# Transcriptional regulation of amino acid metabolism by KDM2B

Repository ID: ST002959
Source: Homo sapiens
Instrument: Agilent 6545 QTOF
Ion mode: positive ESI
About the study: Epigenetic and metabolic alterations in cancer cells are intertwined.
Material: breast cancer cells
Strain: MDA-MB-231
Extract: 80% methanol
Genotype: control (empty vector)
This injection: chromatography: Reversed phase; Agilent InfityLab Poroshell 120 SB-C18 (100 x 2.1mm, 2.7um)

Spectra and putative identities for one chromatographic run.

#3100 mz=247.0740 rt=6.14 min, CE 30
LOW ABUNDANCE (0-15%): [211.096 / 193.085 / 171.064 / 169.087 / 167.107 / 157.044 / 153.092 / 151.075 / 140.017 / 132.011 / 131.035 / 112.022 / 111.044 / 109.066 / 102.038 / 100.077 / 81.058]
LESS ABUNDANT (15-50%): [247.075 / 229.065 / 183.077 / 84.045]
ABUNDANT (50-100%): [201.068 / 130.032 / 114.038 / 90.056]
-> Peaks explained: 229.065 C9H13N2O3S+, 183.077 C8H11N2O3+, 130.032 C5H8NOS+, 114.038 C5H8NS+, 90.056 C3H8NO2+, 84.045 C4H6NO+. Ion formula C9H15N2O4S+; adduct and structure open. Class: Carboxylic acids and derivatives. Confidence 0.96.

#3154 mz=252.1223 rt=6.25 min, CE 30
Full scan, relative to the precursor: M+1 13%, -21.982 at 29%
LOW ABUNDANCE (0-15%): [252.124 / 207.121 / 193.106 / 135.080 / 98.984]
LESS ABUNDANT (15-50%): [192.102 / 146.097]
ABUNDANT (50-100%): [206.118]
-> Fragments: 206.118 C12H16NO2+, 192.102 C11H14NO2+, 146.097 C10H12N+. Ion C13H18NO4+, likely [M+H]+ of C13H17NO4; structure open. Class: Carboxylic acids and derivatives. Confidence 0.99.
Chance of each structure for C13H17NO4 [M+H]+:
COC(=O)C(C)NC(Cc1ccccc1)C(=O)O (in silico) (10%)
1-methyl hydrogen 3-phenyl-2(s),2'(s)-iminodipropionate, COC(=O)C(Cc1ccccc1)NC(C)C(=O)O (8%)
CC(CC(=O)O)NC(Cc1ccccc1)C(=O)O (in silico) (4%)
something else (78%)

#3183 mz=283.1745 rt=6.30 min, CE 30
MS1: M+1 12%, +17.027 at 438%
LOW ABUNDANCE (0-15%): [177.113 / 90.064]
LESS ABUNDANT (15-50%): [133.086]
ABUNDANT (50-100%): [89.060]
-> Main product ions: 133.086 C6H13O3+, 89.060 C4H9O2+. C12H26O7, seen as [M+H]+. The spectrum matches Hexaethylene glycol, C(COCCOCCOCCO)OCCOCCO (MSI level 2). Class: Organic oxygen compounds > Organooxygen compounds.

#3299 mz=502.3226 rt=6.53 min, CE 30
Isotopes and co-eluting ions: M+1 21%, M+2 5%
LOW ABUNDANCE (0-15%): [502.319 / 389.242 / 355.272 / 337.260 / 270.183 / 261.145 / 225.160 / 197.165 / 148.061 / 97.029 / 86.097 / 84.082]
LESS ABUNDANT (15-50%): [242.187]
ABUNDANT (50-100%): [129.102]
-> Fragment formulas: 355.272 C18H35N4O3+, 270.183 C13H24N3O3+, 261.145 C11H21N2O5+, 242.187 C12H24N3O2+, 129.102 C6H13N2O+, 86.097 C5H12N+. Ion C23H44N5O7+, likely [M+H]+ of C23H43N5O7; structure open. Class: Polypeptides. Confidence 0.99.

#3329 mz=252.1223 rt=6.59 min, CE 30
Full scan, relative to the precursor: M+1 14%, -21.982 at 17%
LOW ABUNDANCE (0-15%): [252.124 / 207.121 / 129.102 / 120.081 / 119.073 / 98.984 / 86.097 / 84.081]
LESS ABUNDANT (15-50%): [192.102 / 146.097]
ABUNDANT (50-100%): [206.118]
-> Main product ions: 206.118 C12H16NO2+, 192.102 C11H14NO2+, 146.097 C10H12N+, 86.097 C5H12N+. Ion C13H18NO4+, likely [M+H]+ of C13H17NO4; structure open. Class: Carboxylic acids and derivatives. Confidence 0.97.
Chance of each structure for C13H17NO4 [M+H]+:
COC(=O)C(C)NC(Cc1ccccc1)C(=O)O (in silico) (10%)
1-methyl hydrogen 3-phenyl-2(s),2'(s)-iminodipropionate, COC(=O)C(Cc1ccccc1)NC(C)C(=O)O (8%)
CC(CC(=O)O)NC(Cc1ccccc1)C(=O)O (in silico) (4%)
something else (78%)

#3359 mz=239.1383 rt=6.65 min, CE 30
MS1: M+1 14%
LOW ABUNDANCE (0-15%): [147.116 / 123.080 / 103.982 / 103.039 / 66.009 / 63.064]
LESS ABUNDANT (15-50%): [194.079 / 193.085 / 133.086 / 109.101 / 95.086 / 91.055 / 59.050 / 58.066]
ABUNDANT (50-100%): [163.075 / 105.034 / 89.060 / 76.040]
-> Peaks explained: 163.075 C10H11O2+, 76.040 C2H6NO2+. Ion C12H19N2O3+, likely [M+NH4]+ of C12H15NO3; structure open. Confidence 0.96.
Chance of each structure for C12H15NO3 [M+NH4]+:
Carbofuran, CNC(=O)Oc1cccc2c1OC(C)(C)C2 (35%)
something else (65%)

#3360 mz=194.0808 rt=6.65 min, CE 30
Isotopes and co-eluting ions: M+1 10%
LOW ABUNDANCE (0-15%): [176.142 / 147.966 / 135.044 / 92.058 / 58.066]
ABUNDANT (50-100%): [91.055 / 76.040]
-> Ion formula C10H12NO3+; adduct and structure open. Confidence 1.00.

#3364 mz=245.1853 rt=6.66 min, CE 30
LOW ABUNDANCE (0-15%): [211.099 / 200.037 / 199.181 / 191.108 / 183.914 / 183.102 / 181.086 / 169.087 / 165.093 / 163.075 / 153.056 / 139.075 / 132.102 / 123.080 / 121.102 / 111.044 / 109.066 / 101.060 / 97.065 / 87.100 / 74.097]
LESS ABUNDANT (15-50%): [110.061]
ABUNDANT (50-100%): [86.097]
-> Peaks explained: 199.181 C11H23N2O+, 132.102 C6H14NO2+, 110.061 C6H8NO+, 109.066 C7H9O+, 86.097 C5H12N+. Ion C12H25N2O3+, likely [M+H]+ of C12H24N2O3; structure open. Class: Carboxylic acids and derivatives. Confidence 0.90.
Chance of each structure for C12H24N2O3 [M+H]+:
Isoleucylisoleucine, CCC(C)C(N)C(=O)NC(C(=O)O)C(C)CC (6%)
Leucylleucine, CC(C)CC(N)C(=O)NC(CC(C)C)C(=O)O (5%)
H-Leu-Ile-OH, CCC(C)C(NC(=O)C(N)CC(C)C)C(=O)O (5%)
H-Ile-Leu-OH, CCC(C)C(N)C(=O)NC(CC(C)C)C(=O)O (4%)
something else (80%)

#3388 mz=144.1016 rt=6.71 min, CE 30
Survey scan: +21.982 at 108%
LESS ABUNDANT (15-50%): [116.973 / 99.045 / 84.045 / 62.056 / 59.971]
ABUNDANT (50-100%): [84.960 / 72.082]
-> Ion formula C7H14NO2+; adduct and structure open. Confidence 0.99.

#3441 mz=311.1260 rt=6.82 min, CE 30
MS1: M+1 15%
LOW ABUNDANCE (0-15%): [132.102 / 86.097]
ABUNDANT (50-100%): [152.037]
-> Fragments: 152.037 C4H10NO3S+, 132.102 C6H14NO2+, 86.097 C5H12N+. Ion C11H23N2O6S+, likely [M+H]+ of C11H22N2O6S; structure open. Class: Carboxylic acids and derivatives. Confidence 0.99.

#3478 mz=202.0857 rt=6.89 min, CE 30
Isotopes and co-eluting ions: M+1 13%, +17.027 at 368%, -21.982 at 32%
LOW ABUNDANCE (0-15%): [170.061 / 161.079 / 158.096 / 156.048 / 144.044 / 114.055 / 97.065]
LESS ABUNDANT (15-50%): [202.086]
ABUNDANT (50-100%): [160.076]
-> Ion formula C12H12NO2+; adduct and structure open. Confidence 0.99.

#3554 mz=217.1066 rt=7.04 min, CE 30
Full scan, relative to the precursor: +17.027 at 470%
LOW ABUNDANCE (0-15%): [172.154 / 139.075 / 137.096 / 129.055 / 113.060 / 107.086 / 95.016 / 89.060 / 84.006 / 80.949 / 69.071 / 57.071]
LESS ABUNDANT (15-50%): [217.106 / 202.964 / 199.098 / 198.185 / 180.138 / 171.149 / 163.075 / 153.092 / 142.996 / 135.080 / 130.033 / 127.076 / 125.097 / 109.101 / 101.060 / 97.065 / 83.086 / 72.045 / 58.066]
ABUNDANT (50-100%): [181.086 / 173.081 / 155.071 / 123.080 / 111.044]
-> Main product ions: 155.071 C8H11O3+, 123.080 C8H11O+, 111.044 C6H7O2+. Ion C10H17O5+, likely [M+H]+ of C10H16O5; structure open. Confidence 0.91.
